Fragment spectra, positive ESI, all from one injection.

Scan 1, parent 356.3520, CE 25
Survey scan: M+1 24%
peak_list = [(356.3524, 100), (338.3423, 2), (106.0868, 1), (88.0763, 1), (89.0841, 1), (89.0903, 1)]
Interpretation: Best ion formula, uncertain: C22H46NO2+. Estimated probability 0.58. Retention time: 111 s.
Candidates, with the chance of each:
n-oleyldiethanolamine, CCCCCCCCC=CCCCCCCCCN(CCO)CCO as [M+H]+, p=0.14
16-cyclohexylhexadecanoic acid, O=C(O)CCCCCCCCCCCCCCCC1CCCCC1 as [M+NH4]+, p=0.05
not listed, p=0.81
Annotated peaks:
88.0763 C4H10NO+
106.0868 C4H12NO2+
338.3423 C22H44NO+
356.3524 precursor

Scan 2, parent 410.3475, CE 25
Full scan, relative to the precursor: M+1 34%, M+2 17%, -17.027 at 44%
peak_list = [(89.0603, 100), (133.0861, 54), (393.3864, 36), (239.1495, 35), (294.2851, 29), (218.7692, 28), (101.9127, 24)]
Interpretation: Likely formula C21H44O6 ([M+NH4]+, ion C21H48NO6+). Class: Organooxygen compounds. Estimated probability 0.95. Retention time: 100 s.
Candidates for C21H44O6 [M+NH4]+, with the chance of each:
2-[2-[2-[2-(2-undecoxyethoxy)ethoxy]ethoxy]ethoxy]ethanol, CCCCCCCCCCCOCCOCCOCCOCCOCCO, p=0.46
not listed, p=0.54
Annotated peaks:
239.1495 C10H23O6+

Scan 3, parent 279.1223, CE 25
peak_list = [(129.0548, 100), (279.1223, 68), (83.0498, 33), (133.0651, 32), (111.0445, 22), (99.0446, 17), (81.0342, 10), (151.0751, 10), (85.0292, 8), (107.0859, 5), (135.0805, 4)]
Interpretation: The ion is C15H19O5+. Estimated probability 0.98. Retention time: 61 s.
Annotated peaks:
81.0342 C5H5O+
83.0498 C5H7O+
85.0292 C4H5O2+
99.0446 C5H7O2+
107.0859 C8H11+
111.0445 C6H7O2+
129.0548 C6H9O3+
133.0651 C9H9O+
135.0805 C9H11O+
151.0751 C9H11O2+
279.1223 precursor

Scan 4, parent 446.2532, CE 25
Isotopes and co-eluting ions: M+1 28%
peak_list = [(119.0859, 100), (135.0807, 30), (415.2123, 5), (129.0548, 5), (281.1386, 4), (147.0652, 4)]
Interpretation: Likely formula C25H32O6 ([M+NH4]+, ion C25H36NO6+). Estimated probability 0.90. Retention time: 62 s.
Candidates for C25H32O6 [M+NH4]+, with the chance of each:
Cc1ccc(C2OC(C(O)CO)C3OC(c4ccc(C)c(C)c4)OC(C)C3O2)cc1C, p=0.13
Cc1ccc(C2OC3COC(c4ccc(C(C)C)cc4)OC3C(C(O)CO)O2)cc1C, p=0.09
Cc1ccc(C2OCC3OC(c4ccc(C(C)C)cc4)OC(C(O)CO)C3O2)cc1C, p=0.05
not listed, p=0.73
Annotated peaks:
119.0859 C9H11+
129.0548 C6H9O3+
135.0807 C9H11O+
415.2123 C24H31O6+

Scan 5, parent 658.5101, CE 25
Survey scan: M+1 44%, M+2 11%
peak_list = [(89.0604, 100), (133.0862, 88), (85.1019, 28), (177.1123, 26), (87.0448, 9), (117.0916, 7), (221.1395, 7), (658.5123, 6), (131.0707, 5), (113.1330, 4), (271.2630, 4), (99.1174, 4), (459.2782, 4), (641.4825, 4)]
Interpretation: Level 3: related to the [M+NH4]+ ion of Polidocanol, CCCCCCCCCCCCOCCOCCOCCOCCOCCOCCOCCOCCOCCO, with +C3H6O (+58.0419 Da). 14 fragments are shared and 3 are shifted. Ion C33H72NO11+, neutral C33H68O11. The formula is firmer than the structure. Retention time: 104 s.
Annotated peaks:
85.1019 C6H13+
87.0448 C4H7O2+
89.0604 C4H9O2+
99.1174 C7H15+
113.1330 C8H17+
117.0916 C6H13O2+
131.0707 C6H11O3+
133.0862 C6H13O3+
177.1123 C8H17O4+
221.1395 C10H21O5+
658.5123 precursor

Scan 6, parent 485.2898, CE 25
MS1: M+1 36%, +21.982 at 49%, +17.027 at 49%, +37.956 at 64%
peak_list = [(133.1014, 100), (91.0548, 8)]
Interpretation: C29H40O6, [M+H]+: CCCc1ccc(C2OC(C(O)CO)C3OC(c4ccc(CCC)cc4)OC(CCC)C3O2)cc1 or an isomer (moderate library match). (Benzene and substituted derivatives). Retention time: 104 s.
Annotated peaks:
91.0548 C7H7+
133.1014 C10H13+

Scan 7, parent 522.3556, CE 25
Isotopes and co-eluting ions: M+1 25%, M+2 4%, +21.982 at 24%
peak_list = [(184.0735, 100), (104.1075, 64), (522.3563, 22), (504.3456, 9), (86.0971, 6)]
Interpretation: Lipid: LPC 18:1 (C26H52NO7P, [M+H]+). Double-bond position and branching are not determined. Retention time: 113 s.
Annotated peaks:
86.0971 C5H12N+
104.1075 C5H14NO+
184.0735 C5H15NO4P+
504.3456 C26H51NO6P+
522.3563 precursor

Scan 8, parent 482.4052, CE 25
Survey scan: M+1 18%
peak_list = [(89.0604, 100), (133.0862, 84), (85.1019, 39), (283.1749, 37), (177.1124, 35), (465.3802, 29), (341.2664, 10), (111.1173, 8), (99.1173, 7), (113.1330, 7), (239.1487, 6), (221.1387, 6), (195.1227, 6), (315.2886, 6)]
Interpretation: Likely formula C25H52O7 ([M+NH4]+, ion C25H56NO7+). Class: Organooxygen compounds. Estimated probability 0.98. Retention time: 110 s.
Candidates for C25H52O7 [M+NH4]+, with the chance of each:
CCCCCCCCCCCCCOCCOCCOCCOCCOCCOCCO, p=0.30
CC(C)CCCCCCCCCCOCCOCCOCCOCCOCCOCCO, p=0.09
not listed, p=0.61
Annotated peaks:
85.1019 C6H13+
99.1173 C7H15+
111.1173 C8H15+
113.1330 C8H17+
195.1227 C8H19O5+
465.3802 C25H53O7+

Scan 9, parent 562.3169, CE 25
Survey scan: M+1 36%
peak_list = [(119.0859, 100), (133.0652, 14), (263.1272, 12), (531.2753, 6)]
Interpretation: Unassigned. Retention time: 111 s.

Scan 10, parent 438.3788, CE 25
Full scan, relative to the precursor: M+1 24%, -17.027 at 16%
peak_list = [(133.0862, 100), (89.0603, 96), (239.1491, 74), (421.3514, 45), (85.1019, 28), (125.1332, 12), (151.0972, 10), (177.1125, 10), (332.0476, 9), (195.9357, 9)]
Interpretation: Likely formula C23H48O6 ([M+NH4]+, ion C23H52NO6+). Class: Organooxygen compounds. Estimated probability 0.97. Retention time: 109 s.
Candidates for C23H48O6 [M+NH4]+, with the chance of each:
2-[2-[2-[2-(2-tridecoxyethoxy)ethoxy]ethoxy]ethoxy]ethanol, CCCCCCCCCCCCCOCCOCCOCCOCCOCCO, p=0.30
not listed, p=0.70
Annotated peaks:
85.1019 C6H13+
125.1332 C9H17+
151.0972 C6H15O4+
239.1491 C10H23O6+

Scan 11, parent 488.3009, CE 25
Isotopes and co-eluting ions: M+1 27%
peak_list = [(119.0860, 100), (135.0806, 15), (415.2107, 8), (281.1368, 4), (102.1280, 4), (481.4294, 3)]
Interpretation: The ion is C28H42NO6+. Estimated probability 0.96. Retention time: 64 s.
Annotated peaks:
119.0860 C9H11+
135.0806 C9H11O+

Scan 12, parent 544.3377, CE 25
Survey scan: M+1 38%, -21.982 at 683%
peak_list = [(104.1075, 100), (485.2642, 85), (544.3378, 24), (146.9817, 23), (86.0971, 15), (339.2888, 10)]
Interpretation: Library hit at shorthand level: LPC 18:1 | C26H52NO7P | [M+Na]+. Compound class: lysophosphatidylcholine. Retention time: 112 s.
Annotated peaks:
86.0971 C5H12N+
104.1075 C5H14NO+
146.9817 C2H5NaO4P+
339.2888 C19H40NaO3+
544.3378 precursor

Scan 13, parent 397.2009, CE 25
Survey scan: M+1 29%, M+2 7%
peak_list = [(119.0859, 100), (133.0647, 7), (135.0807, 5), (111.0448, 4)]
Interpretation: The ion is C24H29O5+. Estimated probability 0.96. Retention time: 109 s.
Annotated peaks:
119.0859 C9H11+
133.0647 C9H9O+
135.0807 C9H11O+

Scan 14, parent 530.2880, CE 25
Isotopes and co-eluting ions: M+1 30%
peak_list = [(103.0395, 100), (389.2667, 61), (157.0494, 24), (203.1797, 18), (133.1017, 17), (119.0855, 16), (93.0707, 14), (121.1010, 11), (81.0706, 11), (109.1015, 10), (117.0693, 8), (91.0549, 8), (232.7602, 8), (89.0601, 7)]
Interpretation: The ion is C26H45NO8P+. Class: Glycerophospholipids. Estimated probability 0.98. Retention time: 89 s.
Annotated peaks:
81.0706 C6H9+
89.0601 C4H9O2+
91.0549 C7H7+
93.0707 C7H9+
103.0395 C4H7O3+
109.1015 C8H13+
119.0855 C9H11+
121.1010 C9H13+
133.1017 C10H13+
157.0494 C7H9O4+
203.1797 C15H23+

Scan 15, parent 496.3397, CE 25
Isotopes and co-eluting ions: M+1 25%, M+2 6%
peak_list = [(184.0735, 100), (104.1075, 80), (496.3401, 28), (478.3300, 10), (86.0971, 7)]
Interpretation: [M+H]+ of LPC 16:0, C24H50NO7P (rule-based lipid annotation). Retention time: 107 s.
Annotated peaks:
86.0971 C5H12N+
104.1075 C5H14NO+
184.0735 C5H15NO4P+
478.3300 C24H49NO6P+
496.3401 precursor

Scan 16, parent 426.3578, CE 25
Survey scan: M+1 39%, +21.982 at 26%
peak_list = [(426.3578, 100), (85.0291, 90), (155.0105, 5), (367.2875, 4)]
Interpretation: The ion is C25H48NO4+. Class: Fatty Acyls. Estimated probability 1.00. Retention time: 113 s.
Annotated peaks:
85.0291 C4H5O2+
426.3578 precursor

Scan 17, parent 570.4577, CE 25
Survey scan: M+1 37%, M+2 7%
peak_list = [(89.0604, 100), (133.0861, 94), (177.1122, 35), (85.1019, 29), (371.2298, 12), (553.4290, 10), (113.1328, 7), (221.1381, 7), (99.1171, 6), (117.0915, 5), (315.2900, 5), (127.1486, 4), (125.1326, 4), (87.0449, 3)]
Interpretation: Likely formula C29H60O9 ([M+NH4]+, ion C29H64NO9+). Class: Organooxygen compounds. Estimated probability 0.92. Retention time: 107 s.
Candidates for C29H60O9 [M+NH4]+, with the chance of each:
CCCCCCCCCCCC(C)OCCOCCOCCOCCOCCOCCOCCOCCO, p=0.26
CCCCCCCCCCCCCOCCOCCOCCOCCOCCOCCOCCOCCO, p=0.14
CCCCCCCCCCC(CC)OCCOCCOCCOCCOCCOCCOCCOCCO (in silico), p=0.04
CCCCCCC(CCCCCC)OCCOCCOCCOCCOCCOCCOCCOCCO (in silico), p=0.03
not listed, p=0.53
Annotated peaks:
85.1019 C6H13+
89.0604 C4H9O2+
99.1171 C7H15+
113.1328 C8H17+
117.0915 C6H13O2+
125.1326 C9H17+
127.1486 C9H19+
133.0861 C6H13O3+
177.1122 C8H17O4+
371.2298 C16H35O9+

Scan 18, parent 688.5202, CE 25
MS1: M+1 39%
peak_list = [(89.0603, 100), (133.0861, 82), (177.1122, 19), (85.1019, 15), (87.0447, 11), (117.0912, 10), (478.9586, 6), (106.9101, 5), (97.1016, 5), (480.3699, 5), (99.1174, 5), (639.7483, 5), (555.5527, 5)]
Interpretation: Likely formula C34H70O12 ([M+NH4]+, ion C34H74NO12+). Class: Organooxygen compounds. Estimated probability 0.97. Retention time: 100 s.
Candidates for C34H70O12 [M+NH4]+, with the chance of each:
CCCCCCCCCCCCOCCOCCOCCOCCOCCOCCOCCOCCOCCOCCOCCO, p=0.46
CCCCCCCCCCOCC(C)OCC(C)OCCOCCOCCOCCOCCOCCOCCOCCOCCO (in silico), p=0.06
not listed, p=0.48
Annotated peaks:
85.1019 C6H13+
87.0447 C4H7O2+
89.0603 C4H9O2+
97.1016 C7H13+
99.1174 C7H15+
117.0912 C6H13O2+
133.0861 C6H13O3+
177.1122 C8H17O4+

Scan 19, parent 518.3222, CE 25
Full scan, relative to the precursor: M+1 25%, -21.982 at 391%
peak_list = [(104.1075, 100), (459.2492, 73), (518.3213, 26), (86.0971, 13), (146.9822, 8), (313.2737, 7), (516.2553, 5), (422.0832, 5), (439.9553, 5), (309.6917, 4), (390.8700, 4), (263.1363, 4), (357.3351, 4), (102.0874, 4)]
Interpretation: LPC 16:0, C24H50NO7P, [M+Na]+ (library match). Compound class: lysophosphatidylcholine. Retention time: 114 s.
Annotated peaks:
86.0971 C5H12N+
104.1075 C5H14NO+
146.9822 C2H5NaO4P+
459.2492 C21H41NaO7P+
518.3213 precursor

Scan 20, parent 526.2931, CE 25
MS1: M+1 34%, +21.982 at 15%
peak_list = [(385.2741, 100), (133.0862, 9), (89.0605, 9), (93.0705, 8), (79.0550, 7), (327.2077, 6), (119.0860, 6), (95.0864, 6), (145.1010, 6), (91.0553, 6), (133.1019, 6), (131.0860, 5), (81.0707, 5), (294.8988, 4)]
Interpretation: Fragments are those of a lysophosphatidylethanolamine. Mass fits LPE 22:6, C27H44NO7P, as [M+H]+. Double-bond position and branching are not determined. Retention time: 81 s.
Annotated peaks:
79.0550 C6H7+
81.0707 C6H9+
91.0553 C7H7+
93.0705 C7H9+
95.0864 C7H11+
119.0860 C9H11+
131.0860 C10H11+
133.1019 C10H13+
145.1010 C11H13+

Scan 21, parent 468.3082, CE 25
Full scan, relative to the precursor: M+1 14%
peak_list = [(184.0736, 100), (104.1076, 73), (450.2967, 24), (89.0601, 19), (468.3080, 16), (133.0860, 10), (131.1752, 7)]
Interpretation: Level 3: LPC 14:0 | C22H46NO7P | [M+H]+. Retention time: 82 s.
Annotated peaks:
89.0601 C4H9O2+
104.1076 C5H14NO+
133.0860 C6H13O3+
184.0736 C5H15NO4P+
468.3080 precursor

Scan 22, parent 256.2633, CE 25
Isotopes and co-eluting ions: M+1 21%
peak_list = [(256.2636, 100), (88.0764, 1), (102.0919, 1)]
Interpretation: Likely formula C16H33NO ([M+H]+, ion C16H34NO+). Class: Fatty Acyls. Estimated probability 0.95. Retention time: 70 s.
Candidates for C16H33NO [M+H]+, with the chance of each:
Palmitamide, CCCCCCCCCCCCCCCC(N)=O, p=0.46
not listed, p=0.54
Annotated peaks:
88.0764 C4H10NO+
102.0919 C5H12NO+
256.2636 precursor

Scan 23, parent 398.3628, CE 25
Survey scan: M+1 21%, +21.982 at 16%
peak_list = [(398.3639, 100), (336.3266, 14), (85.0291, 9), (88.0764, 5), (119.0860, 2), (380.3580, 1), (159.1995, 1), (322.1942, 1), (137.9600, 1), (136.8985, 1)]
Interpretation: Best ion formula, uncertain: C24H48NO3+. Estimated probability 0.74. Retention time: 87 s.
Candidates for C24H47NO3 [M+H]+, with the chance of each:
CCCCCC=CCC=CCCCCCCCCN(CCO)CCOCCO, p=0.16
not listed, p=0.84
Annotated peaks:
85.0291 C4H5O2+
88.0764 C4H10NO+
119.0860 C9H11+
336.3266 C22H42NO+
398.3639 precursor

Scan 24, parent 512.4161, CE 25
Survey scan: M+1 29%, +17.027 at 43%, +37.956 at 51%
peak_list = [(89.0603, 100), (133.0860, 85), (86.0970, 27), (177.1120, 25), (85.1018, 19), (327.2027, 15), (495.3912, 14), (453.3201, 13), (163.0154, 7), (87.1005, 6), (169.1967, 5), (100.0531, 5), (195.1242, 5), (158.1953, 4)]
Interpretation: The ion is C26H58NO8+. Class: Organooxygen compounds. Estimated probability 0.99. Retention time: 109 s.
Annotated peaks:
85.1018 C6H13+
89.0603 C4H9O2+
133.0860 C6H13O3+
169.1967 C12H25+
177.1120 C8H17O4+
195.1242 C8H19O5+
327.2027 C14H31O8+
495.3912 C26H55O8+

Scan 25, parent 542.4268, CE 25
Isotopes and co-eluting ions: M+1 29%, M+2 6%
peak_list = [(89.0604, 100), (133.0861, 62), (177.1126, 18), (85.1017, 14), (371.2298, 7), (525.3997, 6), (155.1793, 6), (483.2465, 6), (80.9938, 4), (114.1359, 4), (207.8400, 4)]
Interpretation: Likely formula C27H56O9 ([M+NH4]+, ion C27H60NO9+). Class: Organooxygen compounds. Estimated probability 0.96. Retention time: 91 s.
Candidates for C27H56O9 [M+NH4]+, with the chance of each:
CCCCCCCCCCCOCCOCCOCCOCCOCCOCCOCCOCCO, p=0.18
CCCCCCCCCC(C)OCCOCCOCCOCCOCCOCCOCCOCCO (in silico), p=0.10
CCCCCCCCC(CC)OCCOCCOCCOCCOCCOCCOCCOCCO (in silico), p=0.04
not listed, p=0.68
Annotated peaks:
85.1017 C6H13+
89.0604 C4H9O2+
133.0861 C6H13O3+
155.1793 C11H23+
177.1126 C8H17O4+
371.2298 C16H35O9+

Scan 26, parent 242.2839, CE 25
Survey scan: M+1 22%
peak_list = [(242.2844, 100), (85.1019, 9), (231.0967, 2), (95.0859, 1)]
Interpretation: The ion is C16H36N+. Estimated probability 1.00. Retention time: 115 s.
Annotated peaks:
85.1019 C6H13+
242.2844 precursor

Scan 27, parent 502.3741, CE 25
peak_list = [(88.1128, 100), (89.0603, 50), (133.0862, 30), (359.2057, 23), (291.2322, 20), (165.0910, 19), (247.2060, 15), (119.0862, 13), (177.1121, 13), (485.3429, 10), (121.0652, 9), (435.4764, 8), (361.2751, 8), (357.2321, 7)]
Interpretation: The ion is C27H52NO7+. Estimated probability 0.97. Retention time: 95 s.
Annotated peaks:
119.0862 C9H11+
121.0652 C8H9O+
165.0910 C10H13O2+
247.2060 C17H27O+

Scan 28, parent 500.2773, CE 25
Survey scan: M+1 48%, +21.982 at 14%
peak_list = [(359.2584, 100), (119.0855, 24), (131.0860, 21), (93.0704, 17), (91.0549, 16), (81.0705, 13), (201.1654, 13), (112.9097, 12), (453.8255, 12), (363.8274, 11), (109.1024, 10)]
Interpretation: [M+H]+ of LPE 20:5, C25H42NO7P (rule-based lipid annotation). Retention time: 74 s.
Annotated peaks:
81.0705 C6H9+
91.0549 C7H7+
93.0704 C7H9+
109.1024 C8H13+
119.0855 C9H11+
131.0860 C10H11+
201.1654 C15H21+

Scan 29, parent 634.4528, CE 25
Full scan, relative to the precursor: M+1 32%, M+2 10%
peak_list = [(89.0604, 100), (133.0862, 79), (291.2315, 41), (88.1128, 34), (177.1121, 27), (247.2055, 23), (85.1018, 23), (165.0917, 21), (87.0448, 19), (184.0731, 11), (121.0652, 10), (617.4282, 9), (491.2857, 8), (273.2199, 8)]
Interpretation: The ion is C33H64NO10+. Class: Phenol ethers. Estimated probability 1.00. Retention time: 90 s.
Annotated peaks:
85.1018 C6H13+
87.0448 C4H7O2+
89.0604 C4H9O2+
121.0652 C8H9O+
133.0862 C6H13O3+
165.0917 C10H13O2+
177.1121 C8H17O4+
184.0731 C9H12O4+•
491.2857 C24H43O10+
617.4282 C33H61O10+

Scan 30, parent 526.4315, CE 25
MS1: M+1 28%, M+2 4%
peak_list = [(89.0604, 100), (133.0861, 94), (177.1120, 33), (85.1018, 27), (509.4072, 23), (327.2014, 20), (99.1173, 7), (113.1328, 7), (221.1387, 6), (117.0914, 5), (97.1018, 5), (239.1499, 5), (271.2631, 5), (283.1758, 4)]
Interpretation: Likely formula C27H56O8 ([M+NH4]+, ion C27H60NO8+). Class: Organooxygen compounds. Estimated probability 0.96. Retention time: 108 s.
Candidates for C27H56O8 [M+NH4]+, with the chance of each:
CCCCCCCCCCCCCOCCOCCOCCOCCOCCOCCOCCO, p=0.19
CCCCCCCCCCCC(C)OCCOCCOCCOCCOCCOCCOCCO (in silico), p=0.10
not listed, p=0.71
Annotated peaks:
85.1018 C6H13+
97.1018 C7H13+
99.1173 C7H15+
113.1328 C8H17+
117.0914 C6H13O2+
239.1499 C10H23O6+
283.1758 C12H27O7+
509.4072 C27H57O8+

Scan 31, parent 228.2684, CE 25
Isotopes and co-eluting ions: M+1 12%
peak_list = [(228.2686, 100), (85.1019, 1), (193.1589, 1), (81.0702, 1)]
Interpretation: The ion is C15H34N+. Class: Organonitrogen compounds. Estimated probability 1.00. Retention time: 85 s.
Annotated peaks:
85.1019 C6H13+
228.2686 precursor

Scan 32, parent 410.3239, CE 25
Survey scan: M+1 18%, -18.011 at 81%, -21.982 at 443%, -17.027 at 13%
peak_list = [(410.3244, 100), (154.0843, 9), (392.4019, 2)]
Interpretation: Likely formula C22H45NO4 ([M+Na]+, ion C22H45NNaO4+). Class: Fatty Acyls. This ion alone may not settle the call. Estimated probability 0.92. Retention time: 115 s.
Annotated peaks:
154.0843 C6H13NNaO2+
410.3244 precursor

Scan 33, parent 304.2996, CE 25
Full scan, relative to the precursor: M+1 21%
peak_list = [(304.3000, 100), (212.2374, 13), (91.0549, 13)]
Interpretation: Benzododecinium, CCCCCCCCCCCC[N+](C)(C)Cc1ccccc1 or a close isomer (C21H38N, [M]+). Class: Benzene and substituted derivatives. Estimated probability 0.97. Retention time: 69 s.
Candidates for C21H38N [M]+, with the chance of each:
Benzododecinium, CCCCCCCCCCCC[N+](C)(C)Cc1ccccc1, p=0.97
not listed, p=0.03
Annotated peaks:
91.0549 C7H7+
212.2374 C14H30N+
304.3000 precursor

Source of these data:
Mass spectrometer: Thermo Q Exactive Orbitrap
Method: positive ion mode
Run type: pooled QC
Sample: sample source: Renal cancer cells (RCC4) Factor Value[Ion; chromatography: Reversed phase; ACQUITY UPLC CSH C18 (150 x 2.1mm,1.7um); material: Renal cancer cells (RCC4)
Project: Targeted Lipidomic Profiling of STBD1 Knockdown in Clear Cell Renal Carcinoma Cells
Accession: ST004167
